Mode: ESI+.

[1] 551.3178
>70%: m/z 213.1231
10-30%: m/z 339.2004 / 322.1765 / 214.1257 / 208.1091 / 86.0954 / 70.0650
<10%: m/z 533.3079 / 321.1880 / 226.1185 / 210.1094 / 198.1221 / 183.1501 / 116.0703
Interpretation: Likely formula C26H42N6O7 ([M+H]+, ion C26H43N6O7+). Class: Polypeptides. (p = 0.94). Retention time: 123 s.
Candidates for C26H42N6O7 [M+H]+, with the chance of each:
- CC(C)CC(NC(=O)C1CCCN1C(=O)C(N)CCC(N)=O)C(=O)N1CCCC1C(=O)N1CCCC1C(=O)O (in silico) (8%)
- CCC(C)C(NC(=O)C(CCC(N)=O)NC(=O)C1CCCN1)C(=O)N1CCCC1C(=O)N1CCCC1C(=O)O (in silico) (3%)
- CCC(C)C(NC(=O)C1CCCN1C(=O)C(N)CCC(N)=O)C(=O)N1CCCC1C(=O)N1CCCC1C(=O)O (in silico) (3%)
- none of these (86%)

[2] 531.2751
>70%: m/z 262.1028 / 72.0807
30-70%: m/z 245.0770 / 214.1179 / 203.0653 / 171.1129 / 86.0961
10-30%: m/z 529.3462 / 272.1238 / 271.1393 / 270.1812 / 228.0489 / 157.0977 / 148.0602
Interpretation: Likely formula C22H38N6O9 ([M+H]+, ion C22H39N6O9+). (p = 0.96). Retention time: 90 s.

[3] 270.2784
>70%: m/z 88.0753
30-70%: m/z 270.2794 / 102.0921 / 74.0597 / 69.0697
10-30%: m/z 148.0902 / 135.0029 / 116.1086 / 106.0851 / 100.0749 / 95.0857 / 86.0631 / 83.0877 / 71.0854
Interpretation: Likely formula C17H35NO ([M+H]+, ion C17H36NO+). (p = 0.92). Retention time: 641 s.
Candidates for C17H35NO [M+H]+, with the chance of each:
- Heptadecanamide, CCCCCCCCCCCCCCCCC(N)=O (12%)
- none of these (88%)

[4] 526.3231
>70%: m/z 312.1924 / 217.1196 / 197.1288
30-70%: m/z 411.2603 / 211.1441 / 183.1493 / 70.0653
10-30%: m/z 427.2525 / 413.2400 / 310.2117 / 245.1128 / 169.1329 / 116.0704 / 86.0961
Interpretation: Likely formula C25H43N5O7 ([M+H]+, ion C25H44N5O7+). Class: Polypeptides. (p = 0.98). Retention time: 226 s.

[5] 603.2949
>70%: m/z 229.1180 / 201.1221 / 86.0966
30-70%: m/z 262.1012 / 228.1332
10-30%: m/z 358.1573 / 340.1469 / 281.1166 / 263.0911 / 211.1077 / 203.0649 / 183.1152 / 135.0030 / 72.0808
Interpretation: Likely formula C25H42N6O11 ([M+H]+, ion C25H43N6O11+). (p = 0.93). Retention time: 99 s.

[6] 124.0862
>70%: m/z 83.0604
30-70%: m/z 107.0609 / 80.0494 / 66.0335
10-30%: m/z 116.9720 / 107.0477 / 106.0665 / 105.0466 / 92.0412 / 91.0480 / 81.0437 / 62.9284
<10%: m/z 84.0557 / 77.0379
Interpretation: Composition C6H10N3+; not identified further. (p = 0.92). Retention time: 757 s.

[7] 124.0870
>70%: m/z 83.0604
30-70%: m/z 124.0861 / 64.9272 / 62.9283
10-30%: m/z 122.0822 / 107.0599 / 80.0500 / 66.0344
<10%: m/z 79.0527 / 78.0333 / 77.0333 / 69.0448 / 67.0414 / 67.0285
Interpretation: Composition C6H10N3+; not identified further. (p = 0.97). Retention time: 783 s.

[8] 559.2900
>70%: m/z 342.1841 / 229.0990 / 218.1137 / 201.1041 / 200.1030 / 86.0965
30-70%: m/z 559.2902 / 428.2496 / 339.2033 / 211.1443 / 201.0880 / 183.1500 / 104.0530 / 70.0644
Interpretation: Likely formula C24H42N6O7S ([M+H]+, ion C24H43N6O7S+). (p = 0.96). Retention time: 215 s.
Candidates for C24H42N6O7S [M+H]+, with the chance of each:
- CCC(C)C(NC(=O)C1CCCN1C(=O)C(N)CCSC)C(=O)NC(CCC(N)=O)C(=O)NC(C)C(=O)O (29%)
- CSCCC(N)C(=O)N1CCCC1C(=O)NC(CC(C)C)C(=O)NC(CCC(N)=O)C(=O)NC(C)C(=O)O (in silico) (5%)
- none of these (66%)

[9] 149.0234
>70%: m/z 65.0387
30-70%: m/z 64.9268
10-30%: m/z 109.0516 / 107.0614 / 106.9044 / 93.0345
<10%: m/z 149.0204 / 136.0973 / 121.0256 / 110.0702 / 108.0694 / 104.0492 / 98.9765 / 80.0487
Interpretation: Composition C8H5O3+; not identified further. (p = 0.99). Retention time: 550 s.

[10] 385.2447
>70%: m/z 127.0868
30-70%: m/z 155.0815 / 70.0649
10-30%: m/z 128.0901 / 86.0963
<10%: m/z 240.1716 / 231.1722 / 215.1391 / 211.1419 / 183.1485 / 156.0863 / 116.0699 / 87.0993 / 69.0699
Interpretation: Likely formula C18H32N4O5 ([M+H]+, ion C18H33N4O5+). (p = 0.98). Retention time: 211 s.
Candidates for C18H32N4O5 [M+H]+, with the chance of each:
- CCC(C)C(NC(=O)C1CCCN1C(=O)CN)C(=O)NC(C(=O)O)C(C)C (in silico) (13%)
- CC(C)CC(NC(=O)C1CCCN1C(=O)CN)C(=O)NC(C(=O)O)C(C)C (in silico) (3%)
- none of these (84%)

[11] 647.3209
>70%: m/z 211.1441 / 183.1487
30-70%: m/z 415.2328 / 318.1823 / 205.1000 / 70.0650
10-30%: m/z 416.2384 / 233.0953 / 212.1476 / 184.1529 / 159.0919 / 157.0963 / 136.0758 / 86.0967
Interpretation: Likely formula C31H46N6O7S ([M+H]+, ion C31H47N6O7S+). (p = 0.96). Retention time: 300 s.

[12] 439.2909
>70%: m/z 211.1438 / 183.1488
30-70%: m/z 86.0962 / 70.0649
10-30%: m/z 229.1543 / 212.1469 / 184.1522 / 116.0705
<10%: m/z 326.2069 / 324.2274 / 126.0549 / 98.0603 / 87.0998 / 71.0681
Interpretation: Likely formula C22H38N4O5 ([M+H]+, ion C22H39N4O5+). (p = 0.96). Retention time: 270 s.
Candidates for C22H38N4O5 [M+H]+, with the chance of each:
- CC(C)CC(N)C(=O)N1CCCC1C(=O)NC(CC(C)C)C(=O)N1CCCC1C(=O)O (in silico) (7%)
- CCC(C)C(N)C(=O)N1CCCC1C(=O)NC(CC(C)C)C(=O)N1CCCC1C(=O)O (in silico) (4%)
- CCC(C)C(NC(=O)C1CCCN1C(=O)C(N)CC(C)C)C(=O)N1CCCC1C(=O)O (in silico) (3%)
- none of these (86%)

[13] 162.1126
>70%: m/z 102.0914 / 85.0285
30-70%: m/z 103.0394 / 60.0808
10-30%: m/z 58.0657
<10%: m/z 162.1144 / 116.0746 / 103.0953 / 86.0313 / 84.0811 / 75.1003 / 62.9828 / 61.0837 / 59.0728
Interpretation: Composition C7H16NO3+; not identified further. (p = 1.00). Retention time: 44 s.

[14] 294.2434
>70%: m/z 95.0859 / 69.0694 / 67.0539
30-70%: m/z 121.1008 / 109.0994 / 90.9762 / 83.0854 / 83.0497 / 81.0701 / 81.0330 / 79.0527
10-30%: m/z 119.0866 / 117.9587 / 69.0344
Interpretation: Composition C18H32NO2+; not identified further. (p = 0.93). Retention time: 566 s.

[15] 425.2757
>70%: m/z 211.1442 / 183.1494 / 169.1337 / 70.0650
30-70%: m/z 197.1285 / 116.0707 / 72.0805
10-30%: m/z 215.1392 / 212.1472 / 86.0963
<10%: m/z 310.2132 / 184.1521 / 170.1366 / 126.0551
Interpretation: Likely formula C21H36N4O5 ([M+H]+, ion C21H37N4O5+). (p = 0.99). Retention time: 252 s.
Candidates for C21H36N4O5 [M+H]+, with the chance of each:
- CC(C)CC(N)C(=O)N1CCCC1C(=O)NC(C(=O)N1CCCC1C(=O)O)C(C)C (in silico) (11%)
- CCC(C)C(N)C(=O)N1CCCC1C(=O)NC(C(=O)N1CCCC1C(=O)O)C(C)C (in silico) (3%)
- none of these (86%)

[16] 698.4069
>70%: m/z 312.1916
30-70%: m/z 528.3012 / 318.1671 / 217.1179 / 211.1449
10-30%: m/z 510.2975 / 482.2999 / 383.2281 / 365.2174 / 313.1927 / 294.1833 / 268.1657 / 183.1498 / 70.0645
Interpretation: Likely formula C32H55N7O10 ([M+H]+, ion C32H56N7O10+). Class: Polypeptides. (p = 0.96). Retention time: 227 s.

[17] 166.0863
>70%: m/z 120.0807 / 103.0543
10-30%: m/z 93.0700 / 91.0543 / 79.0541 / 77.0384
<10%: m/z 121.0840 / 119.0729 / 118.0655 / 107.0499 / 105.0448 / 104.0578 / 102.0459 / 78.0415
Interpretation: Neutral formula C9H11NO2 ([M+H]+); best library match Phenylalanine, SMILES NC(Cc1ccccc1)C(=O)O. Retention time: 68 s.

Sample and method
Species: Penicillium solitum
Mass spectrometer: impact
Preparation in this study: Fungi grown alone on cheese curd agar; UPLC C18 gradient 10-100% acetonitrile over 12 min, held at 100% for 2 min; MS2 on qTOF (Bruker impact).
Treatment: monoculture (no partner)
Medium: cheese curd agar
Strain: 12
Study: Fungi IKproject pooledbiologicalreplicates MS2
